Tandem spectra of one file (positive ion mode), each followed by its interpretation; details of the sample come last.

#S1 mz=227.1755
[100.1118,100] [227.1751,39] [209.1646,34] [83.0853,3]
Ion formula C12H23N2O2+; adduct and structure open. Confidence 1.00. Eluted at 3.5 min.
Fragment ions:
100.1118 = C6H14N+
209.1646 = C12H21N2O+
227.1751 = precursor

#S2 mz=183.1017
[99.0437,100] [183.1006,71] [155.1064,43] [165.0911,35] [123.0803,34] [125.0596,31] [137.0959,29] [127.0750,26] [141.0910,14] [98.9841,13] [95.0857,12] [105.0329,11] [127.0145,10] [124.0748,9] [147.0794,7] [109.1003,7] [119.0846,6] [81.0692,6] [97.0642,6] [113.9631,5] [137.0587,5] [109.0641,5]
Ion formula C10H15O3+; adduct and structure open. Confidence 1.00. Eluted at 3.5 min.
Fragment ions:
81.0692 = C6H9+
95.0857 = C7H11+
97.0642 = C6H9O+
99.0437 = C5H7O2+
105.0329 = C7H5O+
109.0641 = C7H9O+
109.1003 = C8H13+
119.0846 = C9H11+
123.0803 = C8H11O+
125.0596 = C7H9O2+
127.0750 = C7H11O2+
137.0587 = C8H9O2+
137.0959 = C9H13O+
141.0910 = C8H13O2+
147.0794 = C10H11O+
155.1064 = C9H15O2+
165.0911 = C10H13O2+
183.1006 = precursor

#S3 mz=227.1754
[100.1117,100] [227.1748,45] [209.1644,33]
Ion formula C12H23N2O2+; adduct and structure open. Confidence 1.00. Eluted at 3.5 min.
Fragment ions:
100.1117 = C6H14N+
209.1644 = C12H21N2O+
227.1748 = precursor

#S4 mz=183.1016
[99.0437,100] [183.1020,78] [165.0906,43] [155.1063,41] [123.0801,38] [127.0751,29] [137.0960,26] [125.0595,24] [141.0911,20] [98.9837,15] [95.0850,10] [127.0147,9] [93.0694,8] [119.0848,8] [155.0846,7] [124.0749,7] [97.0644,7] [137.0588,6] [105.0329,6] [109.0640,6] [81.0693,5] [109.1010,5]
Ion formula C10H15O3+; adduct and structure open. Confidence 1.00. Eluted at 3.6 min.
Fragment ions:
81.0693 = C6H9+
93.0694 = C7H9+
95.0850 = C7H11+
97.0644 = C6H9O+
99.0437 = C5H7O2+
105.0329 = C7H5O+
109.0640 = C7H9O+
109.1010 = C8H13+
119.0848 = C9H11+
123.0801 = C8H11O+
125.0595 = C7H9O2+
127.0751 = C7H11O2+
137.0588 = C8H9O2+
137.0960 = C9H13O+
141.0911 = C8H13O2+
155.1063 = C9H15O2+
165.0906 = C10H13O2+
183.1020 = precursor

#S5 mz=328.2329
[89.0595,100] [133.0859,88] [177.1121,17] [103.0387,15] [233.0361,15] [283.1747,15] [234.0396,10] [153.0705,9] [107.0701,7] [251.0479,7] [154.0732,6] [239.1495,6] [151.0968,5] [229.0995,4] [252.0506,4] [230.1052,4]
Likely formula C14H30O7 ([M+NH4]+, ion C14H34NO7+). Likely class: Organooxygen compounds. Confidence 0.91. Eluted at 3.6 min.
Possible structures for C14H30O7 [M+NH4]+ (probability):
CCOCCOCCOCCOCCOCCOCCO (0.48)
CCC(O)COCCOCCOCCOCCOCCO (0.03)
something else (0.49)
Fragment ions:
89.0595 = C4H9O2+
103.0387 = C4H7O3+
107.0701 = C4H11O3+
133.0859 = C6H13O3+
151.0968 = C6H15O4+
177.1121 = C8H17O4+
283.1747 = C12H27O7+

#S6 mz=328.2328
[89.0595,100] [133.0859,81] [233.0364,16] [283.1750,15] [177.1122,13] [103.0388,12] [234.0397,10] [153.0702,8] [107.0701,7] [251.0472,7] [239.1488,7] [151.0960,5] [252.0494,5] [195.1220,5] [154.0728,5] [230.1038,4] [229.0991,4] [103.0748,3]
Likely formula C14H30O7 ([M+NH4]+, ion C14H34NO7+). Likely class: Organooxygen compounds. Confidence 0.91. Eluted at 3.6 min.
Possible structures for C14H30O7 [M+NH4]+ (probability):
CCOCCOCCOCCOCCOCCOCCO (0.48)
CCC(O)COCCOCCOCCOCCOCCO (0.03)
something else (0.49)
Fragment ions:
89.0595 = C4H9O2+
103.0388 = C4H7O3+
107.0701 = C4H11O3+
133.0859 = C6H13O3+
151.0960 = C6H15O4+
177.1122 = C8H17O4+
195.1220 = C8H19O5+
239.1488 = C10H23O6+
283.1750 = C12H27O7+

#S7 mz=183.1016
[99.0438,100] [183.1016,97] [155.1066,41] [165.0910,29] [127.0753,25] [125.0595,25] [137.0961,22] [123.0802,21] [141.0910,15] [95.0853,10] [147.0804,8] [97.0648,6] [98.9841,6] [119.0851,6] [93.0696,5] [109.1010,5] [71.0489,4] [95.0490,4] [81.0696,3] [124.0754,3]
Ion formula C10H15O3+; adduct and structure open. Confidence 1.00. Eluted at 3.7 min.
Fragment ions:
93.0696 = C7H9+
95.0853 = C7H11+
97.0648 = C6H9O+
99.0438 = C5H7O2+
109.1010 = C8H13+
119.0851 = C9H11+
123.0802 = C8H11O+
125.0595 = C7H9O2+
127.0753 = C7H11O2+
137.0961 = C9H13O+
141.0910 = C8H13O2+
147.0804 = C10H11O+
155.1066 = C9H15O2+
165.0910 = C10H13O2+
183.1016 = precursor

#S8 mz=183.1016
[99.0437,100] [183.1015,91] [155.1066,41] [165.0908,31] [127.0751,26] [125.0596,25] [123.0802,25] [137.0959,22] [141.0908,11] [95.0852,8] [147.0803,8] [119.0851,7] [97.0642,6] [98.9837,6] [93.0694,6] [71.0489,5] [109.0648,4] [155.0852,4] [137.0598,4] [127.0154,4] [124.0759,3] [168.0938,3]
Ion formula C10H15O3+; adduct and structure open. Confidence 1.00. Eluted at 3.7 min.
Fragment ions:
71.0489 = C4H7O+
93.0694 = C7H9+
95.0852 = C7H11+
97.0642 = C6H9O+
99.0437 = C5H7O2+
109.0648 = C7H9O+
119.0851 = C9H11+
123.0802 = C8H11O+
125.0596 = C7H9O2+
127.0751 = C7H11O2+
137.0959 = C9H13O+
141.0908 = C8H13O2+
147.0803 = C10H11O+
155.1066 = C9H15O2+
165.0908 = C10H13O2+
183.1015 = precursor

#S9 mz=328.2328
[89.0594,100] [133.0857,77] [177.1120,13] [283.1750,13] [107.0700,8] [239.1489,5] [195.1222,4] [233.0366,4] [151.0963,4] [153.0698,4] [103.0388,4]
Likely formula C14H30O7 ([M+NH4]+, ion C14H34NO7+). Likely class: Organooxygen compounds. Confidence 0.95. Eluted at 3.8 min.
Possible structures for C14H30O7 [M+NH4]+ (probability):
CCOCCOCCOCCOCCOCCOCCO (0.48)
CCC(O)COCCOCCOCCOCCOCCO (0.03)
something else (0.49)
Fragment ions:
89.0594 = C4H9O2+
107.0700 = C4H11O3+
133.0857 = C6H13O3+
177.1120 = C8H17O4+
195.1222 = C8H19O5+
239.1489 = C10H23O6+
283.1750 = C12H27O7+

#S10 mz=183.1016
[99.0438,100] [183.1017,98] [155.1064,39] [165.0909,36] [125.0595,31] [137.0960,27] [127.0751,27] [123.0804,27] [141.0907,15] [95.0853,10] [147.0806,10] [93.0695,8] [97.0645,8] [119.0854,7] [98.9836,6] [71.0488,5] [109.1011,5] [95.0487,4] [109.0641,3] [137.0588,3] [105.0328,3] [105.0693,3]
Ion formula C10H15O3+; adduct and structure open. Confidence 1.00. Eluted at 3.8 min.
Fragment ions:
71.0488 = C4H7O+
93.0695 = C7H9+
95.0853 = C7H11+
97.0645 = C6H9O+
99.0438 = C5H7O2+
109.1011 = C8H13+
119.0854 = C9H11+
123.0804 = C8H11O+
125.0595 = C7H9O2+
127.0751 = C7H11O2+
137.0960 = C9H13O+
141.0907 = C8H13O2+
147.0806 = C10H11O+
155.1064 = C9H15O2+
165.0909 = C10H13O2+
183.1017 = precursor

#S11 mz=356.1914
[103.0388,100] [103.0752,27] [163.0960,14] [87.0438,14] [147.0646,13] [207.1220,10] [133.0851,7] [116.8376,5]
Ion formula probably C14H30NO9+. Confidence 0.61. Eluted at 4.0 min.
Possible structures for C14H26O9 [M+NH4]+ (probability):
CCOC(=O)COCCOCCOCCOCCOCC(=O)O (0.22)
COC(=O)CCOCCOCCOCCOCCOCC(=O)O (0.09)
COC(=O)COCCOCCOCCOCCOCC(=O)OC (0.08)
O=CCOCCOCCOCCOCCOCCOCC(=O)O (in silico) (0.03)
something else (0.58)
Fragment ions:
87.0438 = C4H7O2+
103.0388 = C4H7O3+
103.0752 = C5H11O2+
133.0851 = C6H13O3+
147.0646 = C6H11O4+
163.0960 = C7H15O4+
207.1220 = C9H19O5+

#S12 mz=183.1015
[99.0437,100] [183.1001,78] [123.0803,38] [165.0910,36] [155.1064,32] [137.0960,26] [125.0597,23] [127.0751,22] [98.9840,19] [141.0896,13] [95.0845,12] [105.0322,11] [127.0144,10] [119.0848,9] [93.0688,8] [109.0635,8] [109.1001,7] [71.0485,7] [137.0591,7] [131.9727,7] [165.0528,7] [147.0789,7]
Ion formula C10H15O3+; adduct and structure open. Confidence 1.00. Eluted at 4.0 min.
Fragment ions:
71.0485 = C4H7O+
93.0688 = C7H9+
95.0845 = C7H11+
99.0437 = C5H7O2+
109.1001 = C8H13+
119.0848 = C9H11+
123.0803 = C8H11O+
125.0597 = C7H9O2+
127.0751 = C7H11O2+
137.0591 = C8H9O2+
137.0960 = C9H13O+
155.1064 = C9H15O2+
165.0910 = C10H13O2+
183.1001 = precursor

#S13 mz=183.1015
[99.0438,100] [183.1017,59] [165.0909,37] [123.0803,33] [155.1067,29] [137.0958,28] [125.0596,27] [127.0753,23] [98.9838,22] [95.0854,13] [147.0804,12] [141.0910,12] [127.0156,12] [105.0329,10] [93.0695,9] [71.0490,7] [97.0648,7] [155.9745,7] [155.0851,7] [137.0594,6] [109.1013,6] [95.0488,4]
Ion formula C10H15O3+; adduct and structure open. Confidence 1.00. Eluted at 4.0 min.
Fragment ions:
71.0490 = C4H7O+
93.0695 = C7H9+
95.0488 = C6H7O+
95.0854 = C7H11+
97.0648 = C6H9O+
99.0438 = C5H7O2+
105.0329 = C7H5O+
109.1013 = C8H13+
123.0803 = C8H11O+
125.0596 = C7H9O2+
127.0753 = C7H11O2+
137.0594 = C8H9O2+
137.0958 = C9H13O+
141.0910 = C8H13O2+
147.0804 = C10H11O+
155.1067 = C9H15O2+
165.0909 = C10H13O2+
183.1017 = precursor

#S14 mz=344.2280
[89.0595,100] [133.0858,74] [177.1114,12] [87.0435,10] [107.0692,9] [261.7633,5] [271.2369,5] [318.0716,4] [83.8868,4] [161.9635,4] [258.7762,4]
Best structure, with high confidence: heptaethylene glycol, OCCOCCOCCOCCOCCOCCOCCO (C14H30O8, [M+NH4]+). Confidence 0.93. Eluted at 4.1 min.
Possible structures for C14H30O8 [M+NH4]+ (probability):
heptaethylene glycol, OCCOCCOCCOCCOCCOCCOCCO (0.93)
something else (0.07)
Fragment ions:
87.0435 = C4H7O2+
89.0595 = C4H9O2+
107.0692 = C4H11O3+
133.0858 = C6H13O3+
177.1114 = C8H17O4+

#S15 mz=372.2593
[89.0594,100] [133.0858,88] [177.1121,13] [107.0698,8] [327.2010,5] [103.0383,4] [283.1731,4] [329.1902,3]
Likely formula C16H34O8 ([M+NH4]+, ion C16H38NO8+). Likely class: Organooxygen compounds. Confidence 0.98. Eluted at 4.1 min.
Possible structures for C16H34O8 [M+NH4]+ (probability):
CCOCCOCCOCCOCCOCCOCCOCCO (0.30)
something else (0.70)
Fragment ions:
89.0594 = C4H9O2+
107.0698 = C4H11O3+
133.0858 = C6H13O3+
177.1121 = C8H17O4+
327.2010 = C14H31O8+

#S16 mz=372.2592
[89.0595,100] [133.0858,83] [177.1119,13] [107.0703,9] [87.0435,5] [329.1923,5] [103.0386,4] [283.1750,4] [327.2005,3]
Likely formula C16H34O8 ([M+NH4]+, ion C16H38NO8+). Likely class: Organooxygen compounds. Confidence 0.99. Eluted at 4.1 min.
Possible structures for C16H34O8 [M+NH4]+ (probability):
CCOCCOCCOCCOCCOCCOCCOCCO (0.30)
something else (0.70)
Fragment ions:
87.0435 = C4H7O2+
89.0595 = C4H9O2+
107.0703 = C4H11O3+
133.0858 = C6H13O3+
177.1119 = C8H17O4+

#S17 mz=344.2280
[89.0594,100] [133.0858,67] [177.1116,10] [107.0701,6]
Best structure, with high confidence: heptaethylene glycol, OCCOCCOCCOCCOCCOCCOCCO (C14H30O8, [M+NH4]+). Likely class: Organooxygen compounds. Confidence 0.95. Eluted at 4.2 min.
Possible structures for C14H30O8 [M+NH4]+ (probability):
heptaethylene glycol, OCCOCCOCCOCCOCCOCCOCCO (0.95)
something else (0.05)
Fragment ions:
89.0594 = C4H9O2+
107.0701 = C4H11O3+
133.0858 = C6H13O3+
177.1116 = C8H17O4+

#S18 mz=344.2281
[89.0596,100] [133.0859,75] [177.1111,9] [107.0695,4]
Best structure, with high confidence: heptaethylene glycol, OCCOCCOCCOCCOCCOCCOCCO (C14H30O8, [M+NH4]+). Likely class: Organooxygen compounds. Confidence 0.93. Eluted at 4.2 min.
Possible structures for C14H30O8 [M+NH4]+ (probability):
heptaethylene glycol, OCCOCCOCCOCCOCCOCCOCCO (0.93)
something else (0.07)
Fragment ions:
89.0596 = C4H9O2+
107.0695 = C4H11O3+
133.0859 = C6H13O3+
177.1111 = C8H17O4+

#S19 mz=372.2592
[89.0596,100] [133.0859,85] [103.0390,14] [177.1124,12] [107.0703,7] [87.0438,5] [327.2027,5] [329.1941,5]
Likely formula C16H34O8 ([M+NH4]+, ion C16H38NO8+). Likely class: Organooxygen compounds. Confidence 0.98. Eluted at 4.3 min.
Possible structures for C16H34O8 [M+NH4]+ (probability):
CCOCCOCCOCCOCCOCCOCCOCCO (0.30)
something else (0.70)
Fragment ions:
87.0438 = C4H7O2+
89.0596 = C4H9O2+
103.0390 = C4H7O3+
107.0703 = C4H11O3+
133.0859 = C6H13O3+
177.1124 = C8H17O4+

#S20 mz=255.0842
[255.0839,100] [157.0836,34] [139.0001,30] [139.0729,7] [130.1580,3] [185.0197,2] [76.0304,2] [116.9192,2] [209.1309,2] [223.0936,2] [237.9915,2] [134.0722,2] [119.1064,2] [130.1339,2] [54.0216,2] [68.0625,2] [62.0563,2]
Likely formula C10H16O6 ([M+Na]+, ion C10H16NaO6+). Confidence 0.97. Eluted at 4.3 min.
Possible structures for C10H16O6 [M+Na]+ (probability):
4-[2,2-bis(hydroxymethyl)butoxy]-4-oxobut-2-enoic acid, CCC(CO)(CO)COC(=O)C=CC(=O)O (0.14)
4-[2-(2-hydroxypropoxy)propoxy]-4-oxobut-2-enoic acid, CC(O)COC(C)COC(=O)C=CC(=O)O (0.07)
COCC(C)(COC)OC(=O)C=CC(=O)O (0.04)
something else (0.75)
Fragment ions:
119.1064 = C6H15O2+
139.0001 = C4H4NaO4+
139.0729 = C6H12NaO2+
157.0836 = C6H14NaO3+
255.0839 = precursor

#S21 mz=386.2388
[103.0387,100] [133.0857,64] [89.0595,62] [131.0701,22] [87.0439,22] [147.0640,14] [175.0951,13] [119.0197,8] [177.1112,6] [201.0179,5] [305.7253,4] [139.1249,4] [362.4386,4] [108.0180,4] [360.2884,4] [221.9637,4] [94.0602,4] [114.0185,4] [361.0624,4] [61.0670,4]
Likely formula C16H32O9 ([M+NH4]+, ion C16H36NO9+). Likely class: Carboxylic acids and derivatives. Confidence 0.96. Eluted at 4.3 min.
Possible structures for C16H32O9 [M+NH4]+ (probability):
CCOC(=O)COCCOCCOCCOCCOCCOCCO (0.47)
COC(=O)CCOCCOCCOCCOCCOCCOCCO (0.04)
OCCOCCOCCOC=COCCOCCOCCOCCO (in silico) (0.03)
something else (0.46)
Fragment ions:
87.0439 = C4H7O2+
89.0595 = C4H9O2+
103.0387 = C4H7O3+
131.0701 = C6H11O3+
133.0857 = C6H13O3+
147.0640 = C6H11O4+
177.1112 = C8H17O4+

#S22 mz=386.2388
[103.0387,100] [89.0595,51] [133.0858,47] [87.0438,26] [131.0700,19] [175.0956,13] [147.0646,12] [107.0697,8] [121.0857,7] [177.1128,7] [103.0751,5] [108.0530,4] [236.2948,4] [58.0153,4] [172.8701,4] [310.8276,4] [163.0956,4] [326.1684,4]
Likely formula C16H32O9 ([M+NH4]+, ion C16H36NO9+). Confidence 0.98. Eluted at 4.4 min.
Possible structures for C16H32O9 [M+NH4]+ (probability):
CCOC(=O)COCCOCCOCCOCCOCCOCCO (0.47)
COC(=O)CCOCCOCCOCCOCCOCCOCCO (0.04)
OCCOCCOCCOC=COCCOCCOCCOCCO (in silico) (0.03)
something else (0.46)
Fragment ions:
87.0438 = C4H7O2+
89.0595 = C4H9O2+
103.0387 = C4H7O3+
103.0751 = C5H11O2+
107.0697 = C4H11O3+
121.0857 = C5H13O3+
131.0700 = C6H11O3+
133.0858 = C6H13O3+
147.0646 = C6H11O4+
163.0956 = C7H15O4+
175.0956 = C8H15O4+
177.1128 = C8H17O4+

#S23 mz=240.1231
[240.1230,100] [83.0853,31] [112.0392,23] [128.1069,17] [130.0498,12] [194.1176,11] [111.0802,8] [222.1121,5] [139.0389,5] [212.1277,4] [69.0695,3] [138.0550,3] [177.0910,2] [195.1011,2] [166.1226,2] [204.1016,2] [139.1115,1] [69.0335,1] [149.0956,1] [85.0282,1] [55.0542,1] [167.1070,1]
Ion formula C12H18NO4+; adduct and structure open. Confidence 1.00. Eluted at 4.4 min.
Fragment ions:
55.0542 = C4H7+
69.0335 = C4H5O+
69.0695 = C5H9+
83.0853 = C6H11+
85.0282 = C4H5O2+
111.0802 = C7H11O+
112.0392 = C5H6NO2+
128.1069 = C7H14NO+
130.0498 = C5H8NO3+
138.0550 = C7H8NO2+
139.0389 = C7H7O3+
139.1115 = C9H15O+
149.0956 = C10H13O+
166.1226 = C10H16NO+
177.0910 = C11H13O2+
194.1176 = C11H16NO2+
195.1011 = C11H15O3+
204.1016 = C12H14NO2+
212.1277 = C11H18NO3+
222.1121 = C12H16NO3+
240.1230 = precursor

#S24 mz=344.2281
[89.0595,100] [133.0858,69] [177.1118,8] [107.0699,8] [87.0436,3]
Best structure, with high confidence: heptaethylene glycol, OCCOCCOCCOCCOCCOCCOCCO (C14H30O8, [M+NH4]+). Likely class: Organooxygen compounds. Confidence 0.93. Eluted at 4.4 min.
Possible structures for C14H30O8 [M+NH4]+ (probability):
heptaethylene glycol, OCCOCCOCCOCCOCCOCCOCCO (0.93)
something else (0.07)
Fragment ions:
89.0595 = C4H9O2+
107.0699 = C4H11O3+
133.0858 = C6H13O3+
177.1118 = C8H17O4+

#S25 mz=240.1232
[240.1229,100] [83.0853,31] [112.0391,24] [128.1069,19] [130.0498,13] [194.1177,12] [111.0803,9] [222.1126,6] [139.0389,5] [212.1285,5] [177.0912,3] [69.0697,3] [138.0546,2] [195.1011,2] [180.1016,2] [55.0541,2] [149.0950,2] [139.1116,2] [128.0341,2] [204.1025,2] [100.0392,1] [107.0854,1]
Ion formula C12H18NO4+; adduct and structure open. Confidence 1.00. Eluted at 4.4 min.
Fragment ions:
55.0541 = C4H7+
69.0697 = C5H9+
83.0853 = C6H11+
100.0392 = C4H6NO2+
107.0854 = C8H11+
111.0803 = C7H11O+
112.0391 = C5H6NO2+
128.0341 = C5H6NO3+
128.1069 = C7H14NO+
130.0498 = C5H8NO3+
138.0546 = C7H8NO2+
139.0389 = C7H7O3+
139.1116 = C9H15O+
149.0950 = C10H13O+
177.0912 = C11H13O2+
180.1016 = C10H14NO2+
194.1177 = C11H16NO2+
195.1011 = C11H15O3+
204.1025 = C12H14NO2+
212.1285 = C11H18NO3+
222.1126 = C12H16NO3+
240.1229 = precursor

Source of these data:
Source given for the study: environmental samples
Instrument: Q Exactive
Preparation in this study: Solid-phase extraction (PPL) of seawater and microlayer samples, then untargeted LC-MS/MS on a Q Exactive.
Setting: seaspray mesocosm
Extract: solid-phase extraction (PPL)
Material: filter
Dataset: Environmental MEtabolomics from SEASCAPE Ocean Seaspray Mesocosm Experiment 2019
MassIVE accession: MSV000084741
